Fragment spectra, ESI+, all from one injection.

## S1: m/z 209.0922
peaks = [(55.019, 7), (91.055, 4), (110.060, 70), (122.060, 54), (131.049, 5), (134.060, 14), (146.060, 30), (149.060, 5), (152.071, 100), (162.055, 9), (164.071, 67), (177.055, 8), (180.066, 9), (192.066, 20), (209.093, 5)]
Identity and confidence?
Ion formula C10H13N2O3+; adduct and structure open. Collision energy 27.5.
Chance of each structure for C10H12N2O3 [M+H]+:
Formyl-5-hydroxykynurenamine, NCCC(=O)c1cc(O)ccc1NC=O, p=0.25
something else, p=0.75
Annotated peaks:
55.019 C3H3O+
91.055 C7H7+
110.060 C6H8NO+
122.060 C7H8NO+
131.049 C9H7O+
134.060 C8H8NO+
146.060 C9H8NO+
149.060 C9H9O2+
152.071 C8H10NO2+
162.055 C9H8NO2+
164.071 C9H10NO2+
180.066 C9H10NO3+
192.066 C10H10NO3+
209.093 C10H13N2O3+ precursor

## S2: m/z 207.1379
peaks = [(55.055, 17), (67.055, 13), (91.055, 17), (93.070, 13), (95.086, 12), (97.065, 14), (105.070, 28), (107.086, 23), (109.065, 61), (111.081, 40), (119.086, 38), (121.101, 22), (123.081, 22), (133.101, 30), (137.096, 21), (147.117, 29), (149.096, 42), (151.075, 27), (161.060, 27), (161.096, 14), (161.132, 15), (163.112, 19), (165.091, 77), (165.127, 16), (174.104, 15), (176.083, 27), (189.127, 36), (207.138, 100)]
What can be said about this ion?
Ion formula C13H19O2+; adduct and structure open. Collision energy 27.5.
Annotated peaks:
55.055 C4H7+
67.055 C5H7+
91.055 C7H7+
93.070 C7H9+
95.086 C7H11+
97.065 C6H9O+
105.070 C8H9+
107.086 C8H11+
109.065 C7H9O+
111.081 C7H11O+
119.086 C9H11+
121.101 C9H13+
123.081 C8H11O+
133.101 C10H13+
137.096 C9H13O+
147.117 C11H15+
149.096 C10H13O+
151.075 C9H11O2+
161.096 C11H13O+
161.132 C12H17+
163.112 C11H15O+
165.091 C10H13O2+
165.127 C11H17O+
174.104 C12H14O+•
189.127 C13H17O+
207.138 C13H19O2+ precursor

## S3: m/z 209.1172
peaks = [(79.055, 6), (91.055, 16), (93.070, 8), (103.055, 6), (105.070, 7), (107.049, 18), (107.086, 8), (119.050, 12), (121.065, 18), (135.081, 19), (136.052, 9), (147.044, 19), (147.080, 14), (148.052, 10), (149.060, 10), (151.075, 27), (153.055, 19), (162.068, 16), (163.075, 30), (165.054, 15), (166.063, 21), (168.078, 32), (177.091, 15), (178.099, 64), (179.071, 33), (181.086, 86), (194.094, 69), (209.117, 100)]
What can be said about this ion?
Ion formula C12H17O3+; adduct and structure open. Collision energy 27.5.
Annotated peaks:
79.055 C6H7+
91.055 C7H7+
93.070 C7H9+
103.055 C8H7+
105.070 C8H9+
107.049 C7H7O+
107.086 C8H11+
119.050 C8H7O+
121.065 C8H9O+
135.081 C9H11O+
147.044 C9H7O2+
147.080 C10H11O+
148.052 C9H8O2+•
149.060 C9H9O2+
151.075 C9H11O2+
153.055 C8H9O3+
162.068 C10H10O2+•
163.075 C10H11O2+
165.054 C9H9O3+
166.063 C9H10O3+•
168.078 C9H12O3+•
177.091 C11H13O2+
178.099 C11H14O2+•
179.071 C10H11O3+
181.086 C10H13O3+
194.094 C11H14O3+•
209.117 C12H17O3+ precursor

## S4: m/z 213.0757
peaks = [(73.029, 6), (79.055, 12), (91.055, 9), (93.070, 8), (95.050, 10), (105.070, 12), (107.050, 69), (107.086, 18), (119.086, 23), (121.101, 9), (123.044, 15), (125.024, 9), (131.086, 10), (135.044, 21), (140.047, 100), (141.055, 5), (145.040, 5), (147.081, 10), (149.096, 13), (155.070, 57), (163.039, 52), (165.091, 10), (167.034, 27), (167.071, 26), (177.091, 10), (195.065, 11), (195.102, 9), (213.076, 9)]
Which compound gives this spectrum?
C10H13O5+; most likely C10H12O5 as [M+H]+. No structure assigned. Collision energy 27.5.
Chance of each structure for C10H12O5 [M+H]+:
Danielone, COc1cc(C(=O)CO)cc(OC)c1O, p=0.52
2-hydroxy-1-(3-hydroxy-2,4-dimethoxyphenyl)ethanone, COc1ccc(C(=O)CO)c(OC)c1O, p=0.03
something else, p=0.45
Annotated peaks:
73.029 C3H5O2+
79.055 C6H7+
91.055 C7H7+
93.070 C7H9+
95.050 C6H7O+
105.070 C8H9+
107.050 C7H7O+
107.086 C8H11+
123.044 C7H7O2+
125.024 C6H5O3+
135.044 C8H7O2+
140.047 C7H8O3+•
141.055 C7H9O3+
155.070 C8H11O3+
163.039 C9H7O3+
167.034 C8H7O4+
167.071 C9H11O3+
195.065 C10H11O4+
213.076 C10H13O5+ precursor

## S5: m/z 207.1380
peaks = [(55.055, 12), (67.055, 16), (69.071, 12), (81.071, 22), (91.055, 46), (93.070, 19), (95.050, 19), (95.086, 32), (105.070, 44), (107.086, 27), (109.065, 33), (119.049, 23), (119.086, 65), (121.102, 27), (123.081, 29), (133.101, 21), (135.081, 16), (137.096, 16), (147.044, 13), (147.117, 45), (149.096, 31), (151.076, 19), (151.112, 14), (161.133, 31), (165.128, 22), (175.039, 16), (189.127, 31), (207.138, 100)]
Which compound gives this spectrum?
Ion formula C13H19O2+; adduct and structure open. Collision energy 27.5.
Annotated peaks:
55.055 C4H7+
67.055 C5H7+
69.071 C5H9+
81.071 C6H9+
91.055 C7H7+
93.070 C7H9+
95.050 C6H7O+
95.086 C7H11+
105.070 C8H9+
107.086 C8H11+
109.065 C7H9O+
119.049 C8H7O+
119.086 C9H11+
121.102 C9H13+
123.081 C8H11O+
133.101 C10H13+
135.081 C9H11O+
137.096 C9H13O+
147.117 C11H15+
149.096 C10H13O+
151.076 C9H11O2+
151.112 C10H15O+
161.133 C12H17+
165.128 C11H17O+
189.127 C13H17O+
207.138 C13H19O2+ precursor

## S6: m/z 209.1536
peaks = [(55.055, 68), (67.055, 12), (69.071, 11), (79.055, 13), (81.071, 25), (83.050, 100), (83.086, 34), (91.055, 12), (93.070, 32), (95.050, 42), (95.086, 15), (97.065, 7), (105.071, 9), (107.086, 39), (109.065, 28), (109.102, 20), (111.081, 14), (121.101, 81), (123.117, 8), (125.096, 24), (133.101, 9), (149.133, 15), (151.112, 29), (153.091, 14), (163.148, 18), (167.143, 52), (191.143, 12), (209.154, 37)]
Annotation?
Ion formula C13H21O2+; adduct and structure open. Collision energy 27.5.
Annotated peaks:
55.055 C4H7+
67.055 C5H7+
69.071 C5H9+
79.055 C6H7+
81.071 C6H9+
83.050 C5H7O+
83.086 C6H11+
91.055 C7H7+
93.070 C7H9+
95.050 C6H7O+
95.086 C7H11+
97.065 C6H9O+
105.071 C8H9+
107.086 C8H11+
109.065 C7H9O+
109.102 C8H13+
111.081 C7H11O+
121.101 C9H13+
123.117 C9H15+
125.096 C8H13O+
133.101 C10H13+
149.133 C11H17+
151.112 C10H15O+
153.091 C9H13O2+
163.148 C12H19+
167.143 C11H19O+
191.143 C13H19O+
209.154 C13H21O2+ precursor

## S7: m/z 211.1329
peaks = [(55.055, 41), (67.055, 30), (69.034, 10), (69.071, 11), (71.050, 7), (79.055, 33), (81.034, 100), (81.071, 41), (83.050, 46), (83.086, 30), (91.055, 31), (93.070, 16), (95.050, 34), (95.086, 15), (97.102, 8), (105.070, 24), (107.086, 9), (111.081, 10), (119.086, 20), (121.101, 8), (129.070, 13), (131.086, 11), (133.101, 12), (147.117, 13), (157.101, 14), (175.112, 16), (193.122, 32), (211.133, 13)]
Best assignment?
Ion formula C12H19O3+; adduct and structure open. Collision energy 27.5.
Chance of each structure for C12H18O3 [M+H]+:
2-furan-octanoic acid, O=C(O)CCCCCCCc1ccco1, p=0.47
something else, p=0.53
Annotated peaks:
55.055 C4H7+
67.055 C5H7+
69.034 C4H5O+
69.071 C5H9+
71.050 C4H7O+
79.055 C6H7+
81.034 C5H5O+
81.071 C6H9+
83.050 C5H7O+
83.086 C6H11+
91.055 C7H7+
93.070 C7H9+
95.050 C6H7O+
95.086 C7H11+
97.102 C7H13+
105.070 C8H9+
107.086 C8H11+
111.081 C7H11O+
119.086 C9H11+
121.101 C9H13+
129.070 C10H9+
131.086 C10H11+
133.101 C10H13+
147.117 C11H15+
157.101 C12H13+
175.112 C12H15O+
193.122 C12H17O2+
211.133 C12H19O3+ precursor

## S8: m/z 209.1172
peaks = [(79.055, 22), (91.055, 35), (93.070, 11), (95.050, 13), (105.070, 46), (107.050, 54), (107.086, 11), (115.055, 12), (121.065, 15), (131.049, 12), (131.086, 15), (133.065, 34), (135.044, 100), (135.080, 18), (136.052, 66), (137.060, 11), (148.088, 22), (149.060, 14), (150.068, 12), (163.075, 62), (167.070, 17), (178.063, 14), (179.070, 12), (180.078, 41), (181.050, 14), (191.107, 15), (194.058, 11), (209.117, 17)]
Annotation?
Ion formula C12H17O3+; adduct and structure open. Collision energy 27.5.
Annotated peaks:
79.055 C6H7+
91.055 C7H7+
93.070 C7H9+
95.050 C6H7O+
105.070 C8H9+
107.050 C7H7O+
107.086 C8H11+
115.055 C9H7+
121.065 C8H9O+
131.049 C9H7O+
131.086 C10H11+
133.065 C9H9O+
135.044 C8H7O2+
135.080 C9H11O+
136.052 C8H8O2+•
137.060 C8H9O2+
148.088 C10H12O+•
149.060 C9H9O2+
150.068 C9H10O2+•
163.075 C10H11O2+
167.070 C9H11O3+
179.070 C10H11O3+
180.078 C10H12O3+•
191.107 C12H15O2+
209.117 C12H17O3+ precursor

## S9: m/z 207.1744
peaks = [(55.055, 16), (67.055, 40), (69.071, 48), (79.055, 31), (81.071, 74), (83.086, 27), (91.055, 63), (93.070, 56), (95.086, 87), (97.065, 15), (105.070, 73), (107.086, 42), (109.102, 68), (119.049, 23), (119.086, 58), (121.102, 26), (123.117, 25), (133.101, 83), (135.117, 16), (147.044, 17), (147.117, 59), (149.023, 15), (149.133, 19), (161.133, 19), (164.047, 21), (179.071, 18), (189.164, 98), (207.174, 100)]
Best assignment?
Ion formula C14H23O+; adduct and structure open. Collision energy 27.5.
Annotated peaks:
55.055 C4H7+
67.055 C5H7+
69.071 C5H9+
79.055 C6H7+
81.071 C6H9+
83.086 C6H11+
91.055 C7H7+
93.070 C7H9+
95.086 C7H11+
97.065 C6H9O+
105.070 C8H9+
107.086 C8H11+
109.102 C8H13+
119.086 C9H11+
121.102 C9H13+
123.117 C9H15+
133.101 C10H13+
135.117 C10H15+
147.117 C11H15+
149.133 C11H17+
161.133 C12H17+
189.164 C14H21+
207.174 C14H23O+ precursor

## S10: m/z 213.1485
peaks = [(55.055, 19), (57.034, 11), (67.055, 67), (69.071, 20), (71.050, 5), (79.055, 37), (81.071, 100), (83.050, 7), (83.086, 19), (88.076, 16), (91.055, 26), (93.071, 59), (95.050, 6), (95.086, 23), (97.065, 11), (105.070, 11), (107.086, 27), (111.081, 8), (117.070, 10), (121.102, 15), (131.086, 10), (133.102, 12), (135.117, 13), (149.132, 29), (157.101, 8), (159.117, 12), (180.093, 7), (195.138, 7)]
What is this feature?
Ion formula C12H21O3+; adduct and structure open. Collision energy 27.5.
Chance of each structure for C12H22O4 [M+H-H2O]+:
Dodecanedioic acid, O=C(O)CCCCCCCCCCC(=O)O, p=0.13
something else, p=0.87
Annotated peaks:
55.055 C4H7+
57.034 C3H5O+
67.055 C5H7+
69.071 C5H9+
71.050 C4H7O+
79.055 C6H7+
81.071 C6H9+
83.050 C5H7O+
83.086 C6H11+
91.055 C7H7+
93.071 C7H9+
95.050 C6H7O+
95.086 C7H11+
97.065 C6H9O+
105.070 C8H9+
107.086 C8H11+
111.081 C7H11O+
117.070 C9H9+
121.102 C9H13+
131.086 C10H11+
133.102 C10H13+
135.117 C10H15+
149.132 C11H17+
159.117 C12H15+
195.138 C12H19O2+

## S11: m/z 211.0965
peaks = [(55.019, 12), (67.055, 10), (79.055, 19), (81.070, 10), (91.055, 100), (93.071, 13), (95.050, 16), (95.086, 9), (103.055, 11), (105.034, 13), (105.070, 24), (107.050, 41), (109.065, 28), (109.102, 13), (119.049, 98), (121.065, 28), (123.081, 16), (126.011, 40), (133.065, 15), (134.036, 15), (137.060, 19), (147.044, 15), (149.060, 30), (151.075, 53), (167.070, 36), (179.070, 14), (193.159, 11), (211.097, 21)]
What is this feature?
Ion formula C11H15O4+; adduct and structure open. Collision energy 27.5.
Annotated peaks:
55.019 C3H3O+
67.055 C5H7+
79.055 C6H7+
81.070 C6H9+
91.055 C7H7+
93.071 C7H9+
95.050 C6H7O+
95.086 C7H11+
103.055 C8H7+
105.034 C7H5O+
105.070 C8H9+
107.050 C7H7O+
109.065 C7H9O+
109.102 C8H13+
119.049 C8H7O+
121.065 C8H9O+
123.081 C8H11O+
133.065 C9H9O+
134.036 C8H6O2+•
137.060 C8H9O2+
147.044 C9H7O2+
149.060 C9H9O2+
151.075 C9H11O2+
167.070 C9H11O3+
179.070 C10H11O3+
211.097 C11H15O4+ precursor

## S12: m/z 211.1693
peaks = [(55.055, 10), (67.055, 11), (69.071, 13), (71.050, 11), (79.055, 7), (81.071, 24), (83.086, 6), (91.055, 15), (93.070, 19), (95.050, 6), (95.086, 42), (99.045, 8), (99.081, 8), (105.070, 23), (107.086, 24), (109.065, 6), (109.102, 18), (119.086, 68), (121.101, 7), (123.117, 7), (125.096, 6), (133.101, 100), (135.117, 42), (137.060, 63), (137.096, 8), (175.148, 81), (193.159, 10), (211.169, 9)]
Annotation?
C13H23O2+; most likely C13H22O2 as [M+H]+. No structure assigned. Collision energy 27.5.
Annotated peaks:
55.055 C4H7+
67.055 C5H7+
69.071 C5H9+
71.050 C4H7O+
79.055 C6H7+
81.071 C6H9+
83.086 C6H11+
91.055 C7H7+
93.070 C7H9+
95.050 C6H7O+
95.086 C7H11+
99.045 C5H7O2+
99.081 C6H11O+
105.070 C8H9+
107.086 C8H11+
109.065 C7H9O+
109.102 C8H13+
121.101 C9H13+
123.117 C9H15+
125.096 C8H13O+
133.101 C10H13+
135.117 C10H15+
137.096 C9H13O+
175.148 C13H19+
193.159 C13H21O+
211.169 C13H23O2+ precursor

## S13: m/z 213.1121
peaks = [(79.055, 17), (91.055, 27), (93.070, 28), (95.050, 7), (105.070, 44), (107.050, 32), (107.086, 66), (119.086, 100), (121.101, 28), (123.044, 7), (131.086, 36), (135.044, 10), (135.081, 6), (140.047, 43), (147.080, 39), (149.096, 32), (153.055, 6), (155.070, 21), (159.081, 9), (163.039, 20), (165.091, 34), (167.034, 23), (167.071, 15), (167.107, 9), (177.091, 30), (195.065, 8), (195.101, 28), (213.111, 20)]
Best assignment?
C11H17O4+; most likely C11H16O4 as [M+H]+. No structure assigned. Collision energy 27.5.
Annotated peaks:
79.055 C6H7+
91.055 C7H7+
93.070 C7H9+
95.050 C6H7O+
105.070 C8H9+
107.050 C7H7O+
107.086 C8H11+
119.086 C9H11+
121.101 C9H13+
123.044 C7H7O2+
131.086 C10H11+
135.044 C8H7O2+
135.081 C9H11O+
140.047 C7H8O3+•
147.080 C10H11O+
149.096 C10H13O+
153.055 C8H9O3+
155.070 C8H11O3+
159.081 C11H11O+
165.091 C10H13O2+
167.071 C9H11O3+
167.107 C10H15O2+
177.091 C11H13O2+
195.101 C11H15O3+
213.111 C11H17O4+ precursor

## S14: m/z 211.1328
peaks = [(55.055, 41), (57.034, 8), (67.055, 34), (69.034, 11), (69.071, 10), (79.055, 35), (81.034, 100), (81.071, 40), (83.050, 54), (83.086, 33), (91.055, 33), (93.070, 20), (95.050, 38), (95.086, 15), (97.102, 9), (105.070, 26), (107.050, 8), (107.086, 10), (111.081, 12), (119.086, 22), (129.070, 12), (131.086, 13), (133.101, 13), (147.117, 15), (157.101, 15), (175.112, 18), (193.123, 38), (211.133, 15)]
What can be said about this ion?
Ion formula C12H19O3+; adduct and structure open. Collision energy 27.5.
Chance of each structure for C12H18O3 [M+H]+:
2-furan-octanoic acid, O=C(O)CCCCCCCc1ccco1, p=0.47
something else, p=0.53
Annotated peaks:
55.055 C4H7+
57.034 C3H5O+
67.055 C5H7+
69.034 C4H5O+
69.071 C5H9+
79.055 C6H7+
81.034 C5H5O+
81.071 C6H9+
83.050 C5H7O+
83.086 C6H11+
91.055 C7H7+
93.070 C7H9+
95.050 C6H7O+
95.086 C7H11+
97.102 C7H13+
105.070 C8H9+
107.050 C7H7O+
107.086 C8H11+
111.081 C7H11O+
119.086 C9H11+
129.070 C10H9+
131.086 C10H11+
133.101 C10H13+
147.117 C11H15+
157.101 C12H13+
175.112 C12H15O+
193.123 C12H17O2+
211.133 C12H19O3+ precursor

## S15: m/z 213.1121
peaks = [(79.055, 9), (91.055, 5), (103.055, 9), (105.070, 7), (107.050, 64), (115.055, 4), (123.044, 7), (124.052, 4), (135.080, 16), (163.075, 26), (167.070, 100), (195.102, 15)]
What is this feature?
Ion formula C11H17O4+; adduct and structure open. Collision energy 27.5.
Annotated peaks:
79.055 C6H7+
91.055 C7H7+
103.055 C8H7+
105.070 C8H9+
107.050 C7H7O+
115.055 C9H7+
123.044 C7H7O2+
135.080 C9H11O+
163.075 C10H11O2+
167.070 C9H11O3+
195.102 C11H15O3+

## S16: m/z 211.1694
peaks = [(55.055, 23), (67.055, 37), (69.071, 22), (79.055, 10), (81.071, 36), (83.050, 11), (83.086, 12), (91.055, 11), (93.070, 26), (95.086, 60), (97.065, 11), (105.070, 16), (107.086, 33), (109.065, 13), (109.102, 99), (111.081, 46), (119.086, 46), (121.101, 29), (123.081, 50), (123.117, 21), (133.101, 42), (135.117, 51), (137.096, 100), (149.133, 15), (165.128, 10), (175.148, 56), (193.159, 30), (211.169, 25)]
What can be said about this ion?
Ion formula C13H23O2+; adduct and structure open. Collision energy 27.5.
Annotated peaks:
55.055 C4H7+
67.055 C5H7+
69.071 C5H9+
79.055 C6H7+
81.071 C6H9+
83.050 C5H7O+
83.086 C6H11+
91.055 C7H7+
93.070 C7H9+
95.086 C7H11+
97.065 C6H9O+
105.070 C8H9+
107.086 C8H11+
109.065 C7H9O+
109.102 C8H13+
111.081 C7H11O+
121.101 C9H13+
123.081 C8H11O+
123.117 C9H15+
133.101 C10H13+
135.117 C10H15+
137.096 C9H13O+
149.133 C11H17+
165.128 C11H17O+
175.148 C13H19+
193.159 C13H21O+
211.169 C13H23O2+ precursor

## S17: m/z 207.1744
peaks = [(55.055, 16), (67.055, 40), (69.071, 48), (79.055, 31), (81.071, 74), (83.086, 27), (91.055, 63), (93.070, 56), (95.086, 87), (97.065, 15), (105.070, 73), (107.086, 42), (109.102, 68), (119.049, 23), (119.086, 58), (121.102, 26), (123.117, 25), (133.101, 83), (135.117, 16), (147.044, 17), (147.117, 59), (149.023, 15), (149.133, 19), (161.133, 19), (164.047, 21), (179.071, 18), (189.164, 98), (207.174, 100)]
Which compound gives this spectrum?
Ion formula C14H23O+; adduct and structure open. Collision energy 27.5.
Annotated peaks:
55.055 C4H7+
67.055 C5H7+
69.071 C5H9+
79.055 C6H7+
81.071 C6H9+
83.086 C6H11+
91.055 C7H7+
93.070 C7H9+
95.086 C7H11+
97.065 C6H9O+
105.070 C8H9+
107.086 C8H11+
109.102 C8H13+
119.086 C9H11+
121.102 C9H13+
123.117 C9H15+
133.101 C10H13+
135.117 C10H15+
147.117 C11H15+
149.133 C11H17+
161.133 C12H17+
189.164 C14H21+
207.174 C14H23O+ precursor

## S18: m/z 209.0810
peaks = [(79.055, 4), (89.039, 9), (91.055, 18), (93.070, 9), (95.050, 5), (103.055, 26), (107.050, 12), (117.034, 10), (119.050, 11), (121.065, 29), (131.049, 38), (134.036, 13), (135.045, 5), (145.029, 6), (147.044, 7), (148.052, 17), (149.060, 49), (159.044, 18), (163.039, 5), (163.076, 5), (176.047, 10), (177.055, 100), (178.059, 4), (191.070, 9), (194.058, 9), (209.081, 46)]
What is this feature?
Ion formula C11H13O4+; adduct and structure open. Collision energy 27.5.
Annotated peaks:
79.055 C6H7+
89.039 C7H5+
91.055 C7H7+
93.070 C7H9+
95.050 C6H7O+
103.055 C8H7+
107.050 C7H7O+
117.034 C8H5O+
119.050 C8H7O+
121.065 C8H9O+
131.049 C9H7O+
134.036 C8H6O2+•
135.045 C8H7O2+
145.029 C9H5O2+
147.044 C9H7O2+
148.052 C9H8O2+•
149.060 C9H9O2+
159.044 C10H7O2+
163.039 C9H7O3+
163.076 C10H11O2+
176.047 C10H8O3+•
177.055 C10H9O3+
191.070 C11H11O3+
209.081 C11H13O4+ precursor

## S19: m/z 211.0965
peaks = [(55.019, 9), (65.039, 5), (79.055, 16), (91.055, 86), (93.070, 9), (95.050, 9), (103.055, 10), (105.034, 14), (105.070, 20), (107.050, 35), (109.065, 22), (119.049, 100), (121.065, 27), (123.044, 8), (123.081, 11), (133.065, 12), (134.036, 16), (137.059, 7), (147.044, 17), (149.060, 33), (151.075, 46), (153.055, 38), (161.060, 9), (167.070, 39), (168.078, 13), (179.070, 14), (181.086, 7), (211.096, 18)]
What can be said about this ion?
Ion formula C11H15O4+; adduct and structure open. Collision energy 27.5.
Annotated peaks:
55.019 C3H3O+
65.039 C5H5+
79.055 C6H7+
91.055 C7H7+
93.070 C7H9+
95.050 C6H7O+
103.055 C8H7+
105.034 C7H5O+
105.070 C8H9+
107.050 C7H7O+
109.065 C7H9O+
119.049 C8H7O+
121.065 C8H9O+
123.044 C7H7O2+
123.081 C8H11O+
133.065 C9H9O+
134.036 C8H6O2+•
137.059 C8H9O2+
147.044 C9H7O2+
149.060 C9H9O2+
151.075 C9H11O2+
153.055 C8H9O3+
161.060 C10H9O2+
167.070 C9H11O3+
168.078 C9H12O3+•
179.070 C10H11O3+
181.086 C10H13O3+
211.096 C11H15O4+ precursor

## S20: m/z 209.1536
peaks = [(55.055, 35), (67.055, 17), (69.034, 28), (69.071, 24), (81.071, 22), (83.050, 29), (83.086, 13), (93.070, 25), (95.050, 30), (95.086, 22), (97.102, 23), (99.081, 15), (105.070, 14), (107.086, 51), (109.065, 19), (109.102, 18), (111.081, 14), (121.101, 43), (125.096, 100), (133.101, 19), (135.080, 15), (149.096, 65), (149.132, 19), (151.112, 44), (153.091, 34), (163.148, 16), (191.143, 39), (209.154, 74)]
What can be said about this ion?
Ion formula C13H21O2+; adduct and structure open. Collision energy 27.5.
Annotated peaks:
55.055 C4H7+
67.055 C5H7+
69.034 C4H5O+
69.071 C5H9+
81.071 C6H9+
83.050 C5H7O+
83.086 C6H11+
93.070 C7H9+
95.050 C6H7O+
95.086 C7H11+
97.102 C7H13+
99.081 C6H11O+
105.070 C8H9+
107.086 C8H11+
109.065 C7H9O+
109.102 C8H13+
111.081 C7H11O+
121.101 C9H13+
125.096 C8H13O+
133.101 C10H13+
135.080 C9H11O+
149.096 C10H13O+
149.132 C11H17+
151.112 C10H15O+
153.091 C9H13O2+
163.148 C12H19+
191.143 C13H19O+
209.154 C13H21O2+ precursor

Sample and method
Species named by the depositors: Schisandra chinensis
Mass spectrometer: Q Exactive
Project: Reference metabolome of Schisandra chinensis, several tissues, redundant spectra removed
